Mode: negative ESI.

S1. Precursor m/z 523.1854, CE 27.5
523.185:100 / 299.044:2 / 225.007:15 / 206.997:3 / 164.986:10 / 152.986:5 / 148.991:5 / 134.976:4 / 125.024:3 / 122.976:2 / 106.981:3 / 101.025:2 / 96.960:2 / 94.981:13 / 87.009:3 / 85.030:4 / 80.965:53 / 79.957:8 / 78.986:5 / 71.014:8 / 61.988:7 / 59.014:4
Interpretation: Ion formula C22H35O12S-; adduct and structure open. (p = 0.97).
Fragment ions: 523.185 = C22H35O12S- (precursor); 225.007 = C6H9O7S-; 206.997 = C6H7O6S-; 164.986 = C4H5O5S-; 152.986 = C3H5O5S-; 148.991 = C4H5O4S-; 134.976 = C3H3O4S-; 125.024 = C6H5O3-; 122.976 = C2H3O4S-; 106.981 = C2H3O3S-; 101.025 = C4H5O3-; 96.960 = HO4S-; 94.981 = CH3O3S-; 87.009 = C3H3O3-; 85.030 = C4H5O2-; 80.965 = HO3S-; 78.986 = CH3O2S-; 71.014 = C3H3O2-; 59.014 = C2H3O2-

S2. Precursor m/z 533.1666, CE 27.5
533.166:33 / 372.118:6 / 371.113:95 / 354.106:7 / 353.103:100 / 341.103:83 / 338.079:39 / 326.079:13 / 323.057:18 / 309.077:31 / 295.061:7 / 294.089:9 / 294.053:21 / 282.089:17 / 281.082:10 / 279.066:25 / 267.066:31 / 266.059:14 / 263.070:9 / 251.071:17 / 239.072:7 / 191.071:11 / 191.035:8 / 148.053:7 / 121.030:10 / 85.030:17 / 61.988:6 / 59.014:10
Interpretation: C26H29O12-; most likely C26H30O12 as [M-H]-. No structure assigned. Class: 2-arylbenzofuran flavonoids. (p = 1.00).
Fragment ions: 533.166 = C26H29O12- (precursor); 353.103 = C20H17O6- loss of C6H12O6; 341.103 = C19H17O6- loss of C7H12O6; 326.079 = C18H14O6-•; 323.057 = C18H11O6-; 309.077 = C18H13O5-; 295.061 = C17H11O5-; 282.089 = C17H14O4-•; 281.082 = C17H13O4-; 267.066 = C16H11O4-; 266.059 = C16H10O4-•; 251.071 = C16H11O3-; 239.072 = C15H11O3-; 191.071 = C11H11O3-; 191.035 = C10H7O4-; 121.030 = C7H5O2-; 85.030 = C4H5O2-; 59.014 = C2H3O2-
Structure candidates for C26H30O12 [M-H]-, most likely first: COc1cc(C2Oc3c(OC)cc(C=CC(=O)OC4OC(CO)C(O)C(O)C4O)cc3C2CO)ccc1O (in silico), p=0.12; Aegineoside, COc1cc(C2Oc3c(OC)cc(C=CC(=O)O)cc3C2CO)ccc1OC1OC(CO)C(O)C(O)C1O, p=0.05; other, p=0.83

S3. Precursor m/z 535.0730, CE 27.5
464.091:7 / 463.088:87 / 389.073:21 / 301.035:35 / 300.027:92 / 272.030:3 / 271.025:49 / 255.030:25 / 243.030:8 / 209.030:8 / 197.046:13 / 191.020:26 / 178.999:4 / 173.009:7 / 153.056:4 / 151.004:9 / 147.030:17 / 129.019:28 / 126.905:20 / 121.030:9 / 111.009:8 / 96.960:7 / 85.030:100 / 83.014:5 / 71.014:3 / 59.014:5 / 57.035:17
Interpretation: C23H19O15-; most likely C23H20O15 as [M-H]-. No structure assigned. Class: Flavonoids. (p = 0.99).
Fragment ions: 463.088 = C21H19O12- loss of C2O3; 243.030 = C13H7O5-; 209.030 = C6H9O8-; 197.046 = C9H9O5-; 191.020 = C6H7O7-; 173.009 = C6H5O6-; 147.030 = C5H7O5-; 129.019 = C5H5O4-; 121.030 = C7H5O2-; 111.009 = C5H3O3-; 85.030 = C4H5O2-; 83.014 = C4H3O2-; 59.014 = C2H3O2-; 57.035 = C3H5O-
Structure candidates for C23H20O15 [M-H]-, most likely first: O=C(O)C(=O)OCC1OC(Oc2c(-c3ccc(O)c(O)c3)oc3cc(O)cc(O)c3c2=O)C(O)C(O)C1O (in silico), p=0.19; other, p=0.81

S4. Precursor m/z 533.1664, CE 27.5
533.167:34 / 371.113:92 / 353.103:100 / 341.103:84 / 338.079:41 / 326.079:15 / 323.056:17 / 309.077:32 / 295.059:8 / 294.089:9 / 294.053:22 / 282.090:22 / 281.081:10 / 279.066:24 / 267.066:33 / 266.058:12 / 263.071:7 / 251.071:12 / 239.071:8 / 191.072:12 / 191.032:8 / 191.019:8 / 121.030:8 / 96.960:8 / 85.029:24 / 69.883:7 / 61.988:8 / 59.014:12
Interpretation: C26H29O12-; most likely C26H30O12 as [M-H]-. No structure assigned. (p = 1.00).
Fragment ions: 533.167 = C26H29O12- (precursor); 371.113 = C20H19O7- loss of C6H10O5; 353.103 = C20H17O6- loss of C6H12O6; 341.103 = C19H17O6- loss of C7H12O6; 338.079 = C19H14O6-•; 323.056 = C18H11O6-; 309.077 = C18H13O5-; 294.053 = C17H10O5-•; 282.090 = C17H14O4-•; 279.066 = C17H11O4-; 267.066 = C16H11O4-; 266.058 = C16H10O4-•; 263.071 = C17H11O3-; 251.071 = C16H11O3-; 239.071 = C15H11O3-; 191.072 = C11H11O3-; 191.019 = C6H7O7-; 121.030 = C7H5O2-; 85.029 = C4H5O2-; 59.014 = C2H3O2-
Structure candidates for C26H30O12 [M-H]-, most likely first: COc1cc(C2Oc3c(OC)cc(C=CC(=O)OC4OC(CO)C(O)C(O)C4O)cc3C2CO)ccc1O (in silico), p=0.12; Aegineoside, COc1cc(C2Oc3c(OC)cc(C=CC(=O)O)cc3C2CO)ccc1OC1OC(CO)C(O)C(O)C1O, p=0.05; other, p=0.83

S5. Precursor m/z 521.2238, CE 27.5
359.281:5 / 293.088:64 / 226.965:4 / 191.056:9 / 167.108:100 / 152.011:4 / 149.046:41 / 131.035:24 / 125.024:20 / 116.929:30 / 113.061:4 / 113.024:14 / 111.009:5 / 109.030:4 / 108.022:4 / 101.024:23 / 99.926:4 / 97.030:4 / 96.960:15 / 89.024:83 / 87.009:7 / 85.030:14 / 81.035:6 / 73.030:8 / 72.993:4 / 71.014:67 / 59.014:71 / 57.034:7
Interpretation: Ion formula C23H37O13-; adduct and structure open. (p = 0.99).
Fragment ions: 293.088 = C11H17O9-; 191.056 = C7H11O6-; 167.108 = C10H15O2-; 149.046 = C5H9O5-; 131.035 = C5H7O4-; 125.024 = C6H5O3-; 113.061 = C6H9O2-; 113.024 = C5H5O3-; 111.009 = C5H3O3-; 101.024 = C4H5O3-; 89.024 = C3H5O3-; 87.009 = C3H3O3-; 85.030 = C4H5O2-; 81.035 = C5H5O-; 73.030 = C3H5O2-; 72.993 = C2HO3-; 71.014 = C3H3O2-; 59.014 = C2H3O2-; 57.034 = C3H5O-

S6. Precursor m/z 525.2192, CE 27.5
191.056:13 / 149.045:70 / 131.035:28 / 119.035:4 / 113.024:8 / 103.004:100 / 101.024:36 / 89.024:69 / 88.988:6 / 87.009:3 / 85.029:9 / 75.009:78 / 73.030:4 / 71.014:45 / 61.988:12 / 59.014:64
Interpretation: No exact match. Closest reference: a known compound, CC(C)=CCCC(C)=CCOC1OC(COC2OCC(O)(CO)C2O)C(O)C(O)C1O ([M+HCOO]- 493.2291), shifted by +31.9898 (+O2). Ion C22H37O14-, neutral C21H36O12. The scaffold is a hypothesis.
Fragment ions: 191.056 = C7H11O6-; 149.045 = C5H9O5-; 131.035 = C5H7O4-; 119.035 = C4H7O4-; 113.024 = C5H5O3-; 103.004 = C3H3O4-; 101.024 = C4H5O3-; 89.024 = C3H5O3-; 87.009 = C3H3O3-; 85.029 = C4H5O2-; 75.009 = C2H3O3-; 73.030 = C3H5O2-; 71.014 = C3H3O2-; 59.014 = C2H3O2-

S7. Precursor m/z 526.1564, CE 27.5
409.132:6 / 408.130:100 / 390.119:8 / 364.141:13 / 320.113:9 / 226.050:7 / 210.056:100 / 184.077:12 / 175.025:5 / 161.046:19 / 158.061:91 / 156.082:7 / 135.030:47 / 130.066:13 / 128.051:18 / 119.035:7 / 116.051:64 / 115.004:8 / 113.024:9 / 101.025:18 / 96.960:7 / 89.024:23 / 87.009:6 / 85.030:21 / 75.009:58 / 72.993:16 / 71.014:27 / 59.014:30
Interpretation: Ion formula C23H28NO13-; adduct and structure open. (p = 0.93).
Fragment ions: 408.130 = C19H22NO9- loss of C4H6O4; 364.141 = C18H22NO7- loss of C5H6O6; 210.056 = C13H8NO2-; 184.077 = C12H10NO-; 175.025 = C6H7O6-; 161.046 = C6H9O5-; 158.061 = C10H8NO-; 156.082 = C11H10N-; 135.030 = C4H7O5-; 130.066 = C9H8N-; 128.051 = C9H6N-; 119.035 = C4H7O4-; 116.051 = C8H6N-; 115.004 = C4H3O4-; 113.024 = C5H5O3-; 101.025 = C4H5O3-; 89.024 = C3H5O3-; 87.009 = C3H3O3-; 85.030 = C4H5O2-; 75.009 = C2H3O3-; 72.993 = C2HO3-; 71.014 = C3H3O2-; 59.014 = C2H3O2-

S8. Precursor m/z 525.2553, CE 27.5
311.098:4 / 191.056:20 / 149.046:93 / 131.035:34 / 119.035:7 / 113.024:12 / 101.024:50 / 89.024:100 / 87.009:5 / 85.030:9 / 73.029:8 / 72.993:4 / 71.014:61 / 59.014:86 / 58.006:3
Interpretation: Ion formula C23H41O13-; adduct and structure open. (p = 1.00).
Fragment ions: 191.056 = C7H11O6-; 149.046 = C5H9O5-; 131.035 = C5H7O4-; 119.035 = C4H7O4-; 113.024 = C5H5O3-; 101.024 = C4H5O3-; 89.024 = C3H5O3-; 87.009 = C3H3O3-; 85.030 = C4H5O2-; 73.029 = C3H5O2-; 71.014 = C3H3O2-; 59.014 = C2H3O2-

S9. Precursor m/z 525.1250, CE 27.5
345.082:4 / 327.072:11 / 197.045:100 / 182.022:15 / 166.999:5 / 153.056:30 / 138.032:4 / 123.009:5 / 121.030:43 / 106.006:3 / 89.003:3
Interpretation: C23H25O14-; most likely C23H26O14 as [M-H]-. No structure assigned. (p = 0.99).
Fragment ions: 197.045 = C9H9O5-; 182.022 = C8H6O5-•; 153.056 = C8H9O3-; 121.030 = C7H5O2-

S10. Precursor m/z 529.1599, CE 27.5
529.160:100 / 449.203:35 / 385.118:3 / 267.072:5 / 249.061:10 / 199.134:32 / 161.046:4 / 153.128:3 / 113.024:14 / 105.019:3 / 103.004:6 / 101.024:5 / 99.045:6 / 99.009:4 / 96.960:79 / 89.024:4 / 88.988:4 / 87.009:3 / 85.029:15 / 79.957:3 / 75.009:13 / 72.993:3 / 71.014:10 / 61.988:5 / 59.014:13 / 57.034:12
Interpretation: C20H33O14S-; most likely C20H34O14S as [M-H]-. No structure assigned. (p = 0.99).
Fragment ions: 529.160 = C20H33O14S- (precursor); 449.203 = C20H33O11- loss of SO3; 249.061 = C9H13O8-; 199.134 = C11H19O3-; 161.046 = C6H9O5-; 113.024 = C5H5O3-; 105.019 = C3H5O4-; 103.004 = C3H3O4-; 101.024 = C4H5O3-; 99.045 = C5H7O2-; 99.009 = C4H3O3-; 96.960 = HO4S-; 89.024 = C3H5O3-; 88.988 = C2HO4-; 85.029 = C4H5O2-; 75.009 = C2H3O3-; 71.014 = C3H3O2-; 59.014 = C2H3O2-; 57.034 = C3H5O-

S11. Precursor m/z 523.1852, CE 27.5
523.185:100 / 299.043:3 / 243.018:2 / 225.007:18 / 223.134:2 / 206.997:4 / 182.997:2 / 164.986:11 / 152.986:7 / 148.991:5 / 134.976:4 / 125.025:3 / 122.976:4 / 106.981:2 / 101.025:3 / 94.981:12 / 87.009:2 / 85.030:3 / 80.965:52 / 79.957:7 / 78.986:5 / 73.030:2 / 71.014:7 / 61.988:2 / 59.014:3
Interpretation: Ion formula C22H35O12S-; adduct and structure open. (p = 0.97).
Fragment ions: 523.185 = C22H35O12S- (precursor); 225.007 = C6H9O7S-; 223.134 = C13H19O3-; 206.997 = C6H7O6S-; 164.986 = C4H5O5S-; 152.986 = C3H5O5S-; 148.991 = C4H5O4S-; 134.976 = C3H3O4S-; 125.025 = C6H5O3-; 122.976 = C2H3O4S-; 106.981 = C2H3O3S-; 101.025 = C4H5O3-; 94.981 = CH3O3S-; 87.009 = C3H3O3-; 85.030 = C4H5O2-; 80.965 = HO3S-; 78.986 = CH3O2S-; 71.014 = C3H3O2-; 59.014 = C2H3O2-

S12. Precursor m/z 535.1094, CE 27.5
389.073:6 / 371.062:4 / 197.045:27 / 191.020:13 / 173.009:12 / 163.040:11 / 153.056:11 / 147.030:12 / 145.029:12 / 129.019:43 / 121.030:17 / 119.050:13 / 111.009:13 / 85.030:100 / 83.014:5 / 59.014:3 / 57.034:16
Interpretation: C24H23O14-; most likely C24H24O14 as [M-H]-. No structure assigned. Class: Organooxygen compounds. (p = 1.00).
Fragment ions: 389.073 = C15H17O12- loss of C9H6O2; 197.045 = C9H9O5-; 191.020 = C6H7O7-; 173.009 = C6H5O6-; 163.040 = C9H7O3-; 153.056 = C8H9O3-; 147.030 = C5H7O5-; 145.029 = C9H5O2-; 129.019 = C5H5O4-; 121.030 = C7H5O2-; 119.050 = C8H7O-; 111.009 = C5H3O3-; 85.030 = C4H5O2-; 83.014 = C4H3O2-; 57.034 = C3H5O-

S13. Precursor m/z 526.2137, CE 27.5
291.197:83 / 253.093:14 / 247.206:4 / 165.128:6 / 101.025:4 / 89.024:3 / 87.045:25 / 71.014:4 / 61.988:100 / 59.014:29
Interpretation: Level 4: C21H36NO14-.
Fragment ions: 291.197 = C18H27O3-; 253.093 = C9H17O8-; 165.128 = C11H17O-; 101.025 = C4H5O3-; 87.045 = C4H7O2-; 59.014 = C2H3O2-

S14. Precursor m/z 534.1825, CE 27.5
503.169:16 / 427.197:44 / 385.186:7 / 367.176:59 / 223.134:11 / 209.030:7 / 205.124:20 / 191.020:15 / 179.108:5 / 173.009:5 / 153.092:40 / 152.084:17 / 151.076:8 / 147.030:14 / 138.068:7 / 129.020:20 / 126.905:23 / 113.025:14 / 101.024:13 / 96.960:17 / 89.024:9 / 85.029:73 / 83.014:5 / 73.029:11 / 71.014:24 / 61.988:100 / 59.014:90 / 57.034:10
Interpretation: Formula only (level 4): ion C22H32NO14-; adduct uncertain.
Fragment ions: 427.197 = C21H31O9- loss of CHNO5; 367.176 = C19H27O7- loss of C3H5NO7; 223.134 = C13H19O3-; 205.124 = C13H17O2-; 191.020 = C6H7O7-; 179.108 = C11H15O2-; 173.009 = C6H5O6-; 153.092 = C9H13O2-; 152.084 = C9H12O2-•; 151.076 = C9H11O2-; 147.030 = C5H7O5-; 129.020 = C5H5O4-; 113.025 = C5H5O3-; 101.024 = C4H5O3-; 89.024 = C3H5O3-; 85.029 = C4H5O2-; 83.014 = C4H3O2-; 73.029 = C3H5O2-; 71.014 = C3H3O2-; 59.014 = C2H3O2-; 57.034 = C3H5O-

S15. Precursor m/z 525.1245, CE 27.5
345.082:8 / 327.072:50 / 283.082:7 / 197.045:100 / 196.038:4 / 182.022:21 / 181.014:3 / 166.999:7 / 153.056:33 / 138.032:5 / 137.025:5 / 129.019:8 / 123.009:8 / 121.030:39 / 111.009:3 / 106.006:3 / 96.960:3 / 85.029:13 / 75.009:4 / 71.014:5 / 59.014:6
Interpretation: Ion formula C23H25O14-; adduct and structure open. (p = 0.99).
Fragment ions: 283.082 = C13H15O7-; 197.045 = C9H9O5-; 182.022 = C8H6O5-•; 153.056 = C8H9O3-; 137.025 = C7H5O3-; 129.019 = C5H5O4-; 121.030 = C7H5O2-; 85.029 = C4H5O2-; 75.009 = C2H3O3-; 71.014 = C3H3O2-; 59.014 = C2H3O2-

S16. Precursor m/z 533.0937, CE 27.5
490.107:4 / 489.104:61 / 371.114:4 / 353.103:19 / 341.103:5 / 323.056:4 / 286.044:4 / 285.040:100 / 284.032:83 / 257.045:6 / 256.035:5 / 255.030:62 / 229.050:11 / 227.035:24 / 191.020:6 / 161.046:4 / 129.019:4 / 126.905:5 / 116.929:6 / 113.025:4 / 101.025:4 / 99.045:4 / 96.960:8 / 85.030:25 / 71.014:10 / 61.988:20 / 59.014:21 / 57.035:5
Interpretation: Ion formula C24H21O14-; adduct and structure open. (p = 1.00).
Fragment ions: 489.104 = C23H21O12- loss of CO2; 371.114 = C20H19O7- loss of C4H2O7; 353.103 = C20H17O6- loss of C4H4O8; 341.103 = C19H17O6- loss of C5H4O8; 285.040 = C15H9O6-; 284.032 = C15H8O6-•; 227.035 = C13H7O4-; 191.020 = C6H7O7-; 161.046 = C6H9O5-; 129.019 = C5H5O4-; 101.025 = C4H5O3-; 85.030 = C4H5O2-; 71.014 = C3H3O2-; 59.014 = C2H3O2-; 57.035 = C3H5O-

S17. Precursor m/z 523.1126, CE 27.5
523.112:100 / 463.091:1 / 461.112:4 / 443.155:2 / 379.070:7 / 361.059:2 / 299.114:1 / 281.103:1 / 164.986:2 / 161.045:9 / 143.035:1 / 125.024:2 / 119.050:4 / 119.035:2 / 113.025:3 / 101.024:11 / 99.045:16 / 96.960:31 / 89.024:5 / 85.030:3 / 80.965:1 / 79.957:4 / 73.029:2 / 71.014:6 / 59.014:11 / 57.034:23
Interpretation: C20H27O14S-; most likely C20H28O14S as [M-H]-. No structure assigned. (p = 0.98).
Fragment ions: 523.112 = C20H27O14S- (precursor); 461.112 = C19H25O11S- loss of CH2O3; 379.070 = C14H19O10S- loss of C6H8O4; 299.114 = C14H19O7-; 161.045 = C6H9O5-; 125.024 = C6H5O3-; 119.050 = C8H7O-; 119.035 = C4H7O4-; 113.025 = C5H5O3-; 101.024 = C4H5O3-; 99.045 = C5H7O2-; 96.960 = HO4S-; 89.024 = C3H5O3-; 85.030 = C4H5O2-; 73.029 = C3H5O2-; 71.014 = C3H3O2-; 59.014 = C2H3O2-; 57.034 = C3H5O-

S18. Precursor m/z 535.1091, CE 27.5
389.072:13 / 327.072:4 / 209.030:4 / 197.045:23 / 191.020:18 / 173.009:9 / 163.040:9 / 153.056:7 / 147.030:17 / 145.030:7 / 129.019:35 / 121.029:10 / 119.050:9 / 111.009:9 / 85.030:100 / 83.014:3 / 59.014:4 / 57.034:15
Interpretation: C24H23O14-; most likely C24H24O14 as [M-H]-. No structure assigned. (p = 1.00).
Fragment ions: 197.045 = C9H9O5-; 191.020 = C6H7O7-; 173.009 = C6H5O6-; 163.040 = C9H7O3-; 153.056 = C8H9O3-; 147.030 = C5H7O5-; 145.030 = C9H5O2-; 129.019 = C5H5O4-; 121.029 = C7H5O2-; 119.050 = C8H7O-; 111.009 = C5H3O3-; 85.030 = C4H5O2-; 57.034 = C3H5O-

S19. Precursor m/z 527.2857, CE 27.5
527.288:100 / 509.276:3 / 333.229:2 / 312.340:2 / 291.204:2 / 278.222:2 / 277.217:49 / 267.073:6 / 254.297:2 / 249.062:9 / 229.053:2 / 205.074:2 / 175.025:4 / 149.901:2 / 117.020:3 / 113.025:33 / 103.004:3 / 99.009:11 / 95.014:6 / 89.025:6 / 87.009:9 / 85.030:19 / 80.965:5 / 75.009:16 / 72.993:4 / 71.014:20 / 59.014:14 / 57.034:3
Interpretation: C27H43O10-; most likely C27H44O10 as [M-H]-. No structure assigned. (p = 0.99).
Fragment ions: 527.288 = C27H43O10- (precursor); 509.276 = C27H41O9- loss of H2O; 333.229 = C17H33O6- loss of C10H10O4; 277.217 = C18H29O2-; 267.073 = C9H15O9-; 249.062 = C9H13O8-; 175.025 = C6H7O6-; 117.020 = C4H5O4-; 113.025 = C5H5O3-; 103.004 = C3H3O4-; 99.009 = C4H3O3-; 95.014 = C5H3O2-; 89.025 = C3H5O3-; 87.009 = C3H3O3-; 85.030 = C4H5O2-; 75.009 = C2H3O3-; 72.993 = C2HO3-; 71.014 = C3H3O2-; 59.014 = C2H3O2-; 57.034 = C3H5O-
Structure candidates for C27H44O10 [M-H]-, most likely first: CCC=CCC=CCC=CCCCCCCCC(=O)OCC(O)COC1OC(C(=O)O)C(O)C(O)C1O (in silico), p=0.15; CCC=CCC=CCC=CCCCCCCCC(=O)OCC(CO)OC1OC(C(=O)O)C(O)C(O)C1O (in silico), p=0.03; other, p=0.82

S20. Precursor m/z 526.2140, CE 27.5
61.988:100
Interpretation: The ion is best explained as C21H36NO14-.

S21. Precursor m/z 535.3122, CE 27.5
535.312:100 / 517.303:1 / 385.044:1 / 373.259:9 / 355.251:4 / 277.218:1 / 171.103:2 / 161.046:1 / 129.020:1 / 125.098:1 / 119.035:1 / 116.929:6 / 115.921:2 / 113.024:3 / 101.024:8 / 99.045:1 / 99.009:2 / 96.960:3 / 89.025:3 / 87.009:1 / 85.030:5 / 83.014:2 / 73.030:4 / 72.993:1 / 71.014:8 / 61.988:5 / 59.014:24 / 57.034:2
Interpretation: Ion formula C26H47O11-; adduct and structure open. (p = 0.99).
Fragment ions: 535.312 = C26H47O11- (precursor); 517.303 = C26H45O10- loss of H2O; 373.259 = C20H37O6- loss of C6H10O5; 355.251 = C20H35O5- loss of C6H12O6; 171.103 = C9H15O3-; 161.046 = C6H9O5-; 113.024 = C5H5O3-; 101.024 = C4H5O3-; 99.009 = C4H3O3-; 89.025 = C3H5O3-; 85.030 = C4H5O2-; 83.014 = C4H3O2-; 73.030 = C3H5O2-; 72.993 = C2HO3-; 71.014 = C3H3O2-; 59.014 = C2H3O2-; 57.034 = C3H5O-

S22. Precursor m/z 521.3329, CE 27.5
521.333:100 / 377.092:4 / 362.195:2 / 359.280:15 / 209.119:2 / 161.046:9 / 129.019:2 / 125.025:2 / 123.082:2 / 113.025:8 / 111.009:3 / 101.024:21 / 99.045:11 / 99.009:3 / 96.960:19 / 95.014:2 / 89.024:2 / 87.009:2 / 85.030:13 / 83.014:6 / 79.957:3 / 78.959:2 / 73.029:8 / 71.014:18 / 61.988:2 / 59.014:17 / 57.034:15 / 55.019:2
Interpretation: Ion formula C26H49O10-; adduct and structure open. (p = 0.98).
Fragment ions: 521.333 = C26H49O10- (precursor); 359.280 = C20H39O5- loss of C6H10O5; 209.119 = C12H17O3-; 161.046 = C6H9O5-; 129.019 = C5H5O4-; 125.025 = C6H5O3-; 123.082 = C8H11O-; 113.025 = C5H5O3-; 111.009 = C5H3O3-; 101.024 = C4H5O3-; 99.045 = C5H7O2-; 99.009 = C4H3O3-; 95.014 = C5H3O2-; 89.024 = C3H5O3-; 87.009 = C3H3O3-; 85.030 = C4H5O2-; 83.014 = C4H3O2-; 73.029 = C3H5O2-; 71.014 = C3H3O2-; 59.014 = C2H3O2-; 57.034 = C3H5O-; 55.019 = C3H3O-

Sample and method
Organism listed for the study: Begonia cucullata
Instrument: Q Exactive
Title: Reference metabolome of Begonia cucullata, several tissues, redundant spectra removed
